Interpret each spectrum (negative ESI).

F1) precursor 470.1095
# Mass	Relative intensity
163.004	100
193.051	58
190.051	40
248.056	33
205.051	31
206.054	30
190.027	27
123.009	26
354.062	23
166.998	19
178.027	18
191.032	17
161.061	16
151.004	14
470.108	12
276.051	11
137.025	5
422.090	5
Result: No annotation. CE 27.5.

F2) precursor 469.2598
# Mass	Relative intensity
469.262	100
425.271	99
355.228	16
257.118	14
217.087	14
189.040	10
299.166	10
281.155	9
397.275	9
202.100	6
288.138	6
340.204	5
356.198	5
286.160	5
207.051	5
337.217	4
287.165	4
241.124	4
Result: C28H37O6-; most likely C28H38O6 as [M-H]-. No structure assigned. CE 27.5.
Fragment ions: 189.040: C7H9O6- | 217.087: C13H13O3- | 241.124: C16H17O2- | 257.118: C16H17O3- | 281.155: C19H21O2- | 287.165: C18H23O3- | 299.166: C19H23O3- | 337.217: C23H29O2- | 355.228: C23H31O3- | 397.275: C26H37O3- (C2O3 lost) | 425.271: C27H37O4- (CO2 lost) | 469.262: C28H37O6- (precursor)

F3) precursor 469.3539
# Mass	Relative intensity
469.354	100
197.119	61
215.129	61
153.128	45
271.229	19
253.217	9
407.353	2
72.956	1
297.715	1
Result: The ion is C27H49O6-. Class: Fatty Acyls. CE 27.5.
Fragment ions: 153.128: C10H17O- | 197.119: C11H17O3- | 215.129: C11H19O4- | 253.217: C16H29O2- | 271.229: C16H31O3- | 469.354: C27H49O6- (precursor)

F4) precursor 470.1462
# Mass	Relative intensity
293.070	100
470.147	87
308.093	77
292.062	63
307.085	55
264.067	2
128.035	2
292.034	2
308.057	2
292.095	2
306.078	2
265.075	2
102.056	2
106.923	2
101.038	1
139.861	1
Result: C24H24NO9-; most likely C24H25NO9 as [M-H]-. No structure assigned. CE 27.5.
Fragment ions: 292.062: C17H10NO4- | 293.070: C17H11NO4-• | 307.085: C18H13NO4-• | 308.093: C18H14NO4- | 470.147: C24H24NO9- (precursor)

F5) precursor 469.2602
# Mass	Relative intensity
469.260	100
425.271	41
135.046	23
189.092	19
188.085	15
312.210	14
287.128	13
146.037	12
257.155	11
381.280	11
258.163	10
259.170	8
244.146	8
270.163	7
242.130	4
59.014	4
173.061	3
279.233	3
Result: C28H37O6-; most likely C28H38O6 as [M-H]-. No structure assigned. Class: Prenol lipids. CE 27.5.
Fragment ions: 59.014: C2H3O2- | 135.046: C8H7O2- | 146.037: C9H6O2-• | 173.061: C11H9O2- | 188.085: C12H12O2-• | 189.092: C12H13O2- | 242.130: C16H18O2-• | 257.155: C17H21O2- | 258.163: C17H22O2-• | 259.170: C17H23O2- | 270.163: C18H22O2-• | 279.233: C18H31O2- | 287.128: C17H19O4- | 312.210: C21H28O2-• | 381.280: C26H37O2- (C2O4 lost) | 425.271: C27H37O4- (CO2 lost) | 469.260: C28H37O6- (precursor)

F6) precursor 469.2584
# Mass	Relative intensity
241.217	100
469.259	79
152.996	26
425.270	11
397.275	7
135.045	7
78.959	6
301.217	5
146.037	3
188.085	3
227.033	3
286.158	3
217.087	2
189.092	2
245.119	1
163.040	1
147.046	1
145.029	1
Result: Lipid: LPG 15:0 (C21H43O9P, [M-H]-). CE 27.5.
Fragment ions: 78.959: O3P- | 135.045: C8H7O2- | 152.996: C3H6O5P- | 241.217: C15H29O2- | 469.259: C21H42O9P- (precursor)

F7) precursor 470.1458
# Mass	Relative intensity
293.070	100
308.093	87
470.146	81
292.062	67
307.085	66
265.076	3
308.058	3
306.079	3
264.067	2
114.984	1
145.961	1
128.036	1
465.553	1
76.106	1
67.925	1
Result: C24H24NO9-; most likely C24H25NO9 as [M-H]-. No structure assigned. CE 27.5.
Fragment ions: 292.062: C17H10NO4- | 293.070: C17H11NO4-• | 307.085: C18H13NO4-• | 308.093: C18H14NO4- | 470.146: C24H24NO9- (precursor)

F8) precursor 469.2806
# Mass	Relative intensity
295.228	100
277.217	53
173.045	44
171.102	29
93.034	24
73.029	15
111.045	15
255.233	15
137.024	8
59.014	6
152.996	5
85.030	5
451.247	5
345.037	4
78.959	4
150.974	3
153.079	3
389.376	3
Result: Ion formula probably C25H41O8-. CE 27.5.
Fragment ions: 59.014: C2H3O2- | 73.029: C3H5O2- | 85.030: C4H5O2- | 93.034: C6H5O- | 111.045: C6H7O2- | 137.024: C7H5O3- | 171.102: C9H15O3- | 173.045: C7H9O5- | 255.233: C16H31O2- | 277.217: C18H29O2- | 295.228: C18H31O3-

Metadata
Species named by the depositors: Coptis chinensis
MS platform: Q Exactive
Dataset: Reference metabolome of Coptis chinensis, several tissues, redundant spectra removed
